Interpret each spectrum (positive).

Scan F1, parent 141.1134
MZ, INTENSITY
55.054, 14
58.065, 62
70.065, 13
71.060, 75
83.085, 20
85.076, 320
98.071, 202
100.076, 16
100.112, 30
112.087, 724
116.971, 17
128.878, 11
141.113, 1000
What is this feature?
Neutral formula C6H12N4 ([M+H]+); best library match Methenamine, SMILES C1N2CN3CN1CN(C2)C3. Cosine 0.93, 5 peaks. Elutes at 8.9 min.
Peak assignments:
  58.065: C3H8N+ (C3H5N3 lost)
  71.060: C3H7N2+ (C3H6N2 lost)
  85.076: C4H9N2+ (C2H4N2 lost)
  98.071: C4H8N3+ (C2H5N lost)
  112.087: C5H10N3+ (CH3N lost)
  141.113: C6H13N4+ (precursor)

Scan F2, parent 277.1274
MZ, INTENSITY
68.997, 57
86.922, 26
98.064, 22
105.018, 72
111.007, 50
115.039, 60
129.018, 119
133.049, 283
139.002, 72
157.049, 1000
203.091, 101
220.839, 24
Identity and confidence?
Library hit: Triethyl citrate; C12H20O7; [M+H]+; CCOC(=O)CC(O)(CC(=O)OCC)C(=O)OCC. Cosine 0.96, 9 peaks. Elutes at 8.9 min.
Peak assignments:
  68.997: C3HO2+
  105.018: C3H5O4+
  111.007: C5H3O3+
  115.039: C5H7O3+
  129.018: C5H5O4+
  133.049: C5H9O4+
  157.049: C7H9O4+
  203.091: C9H15O5+ (C3H6O2 lost)

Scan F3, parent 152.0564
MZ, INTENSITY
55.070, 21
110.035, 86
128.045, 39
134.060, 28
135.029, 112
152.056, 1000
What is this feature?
Composition C5H6N5O+; not identified further. Confidence 1.00. Elutes at 8.9 min.
Peak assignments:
  110.035: C4H4N3O+ (CH2N2 lost)
  135.029: C5H3N4O+ (NH3 lost)
  152.056: C5H6N5O+ (precursor)

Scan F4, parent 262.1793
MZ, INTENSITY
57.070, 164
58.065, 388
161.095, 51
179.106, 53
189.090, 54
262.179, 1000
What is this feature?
Composition C16H24NO2+; not identified further. Confidence 0.99. Elutes at 8.9 min.
Peak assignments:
  57.070: C4H9+
  58.065: C3H8N+
  161.095: C11H13O+
  179.106: C11H15O2+ (C5H9N lost)
  189.090: C12H13O2+ (C4H11N lost)
  262.179: C16H24NO2+ (precursor)

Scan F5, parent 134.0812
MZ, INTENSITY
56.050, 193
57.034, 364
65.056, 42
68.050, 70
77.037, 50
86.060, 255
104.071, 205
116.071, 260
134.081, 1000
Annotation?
C5H12NO3+; most likely C5H11NO3 as [M+H]+. No structure assigned. Confidence 0.93. Elutes at 8.9 min.
Peak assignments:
  56.050: C3H6N+ (C2H6O3 lost)
  57.034: C3H5O+ (C2H7NO2 lost)
  68.050: C4H6N+ (CH6O3 lost)
  86.060: C4H8NO+ (CH4O2 lost)
  104.071: C4H10NO2+ (CH2O lost)
  116.071: C5H10NO2+ (H2O lost)
  134.081: C5H12NO3+ (precursor)
Candidates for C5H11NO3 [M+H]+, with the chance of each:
  30% [4-(hydroxymethyl)-1,3-oxazolidin-4-yl]methanol, OCC1(CO)COCN1
  5% 6-amino-1,3-dioxepan-5-ol, NC1COCOCC1O
  65% not listed

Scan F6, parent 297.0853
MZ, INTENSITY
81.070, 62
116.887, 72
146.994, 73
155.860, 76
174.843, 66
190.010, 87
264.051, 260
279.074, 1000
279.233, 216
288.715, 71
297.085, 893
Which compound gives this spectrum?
[M+H]+ of C14H11F3N2O2: Flunixin, Cc1c(Nc2ncccc2C(=O)O)cccc1C(F)(F)F, or an isomer much like it. Likely class: Benzene and substituted derivatives. Confidence 0.90. Elutes at 9.0 min.
Peak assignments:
  81.070: C6H9+
  264.051: C13H7F3N2O+•
  279.074: C14H10F3N2O+ (H2O lost)
  297.085: C14H12F3N2O2+ (precursor)
Candidates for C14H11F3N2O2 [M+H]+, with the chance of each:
  39% Flunixin, Cc1c(Nc2ncccc2C(=O)O)cccc1C(F)(F)F
  61% not listed

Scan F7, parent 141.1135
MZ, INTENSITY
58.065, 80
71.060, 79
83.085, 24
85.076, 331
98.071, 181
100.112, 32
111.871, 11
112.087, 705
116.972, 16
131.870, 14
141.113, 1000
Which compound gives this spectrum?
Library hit: Methenamine; C6H12N4; [M+H]+; C1N2CN3CN1CN(C2)C3. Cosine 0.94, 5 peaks. Elutes at 9.0 min.
Peak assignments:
  58.065: C3H8N+ (C3H5N3 lost)
  71.060: C3H7N2+ (C3H6N2 lost)
  85.076: C4H9N2+ (C2H4N2 lost)
  98.071: C4H8N3+ (C2H5N lost)
  112.087: C5H10N3+ (CH3N lost)
  141.113: C6H13N4+ (precursor)

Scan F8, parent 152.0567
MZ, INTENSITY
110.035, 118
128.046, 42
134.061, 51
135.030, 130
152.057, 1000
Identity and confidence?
Composition C5H6N5O+; not identified further. Confidence 1.00. Elutes at 9.0 min.
Peak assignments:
  110.035: C4H4N3O+ (CH2N2 lost)
  135.030: C5H3N4O+ (NH3 lost)
  152.057: C5H6N5O+ (precursor)

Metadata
Organism or sample type: Mus musculus
Instrument: Q Exactive
Study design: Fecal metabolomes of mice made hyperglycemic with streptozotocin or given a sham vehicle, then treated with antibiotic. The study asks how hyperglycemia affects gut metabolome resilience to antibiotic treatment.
Material: feces
Strain: C57BL/6J
Method: Q Exactive
Title: Hyperglycemic Gut Antibiotic Resilience
Keywords: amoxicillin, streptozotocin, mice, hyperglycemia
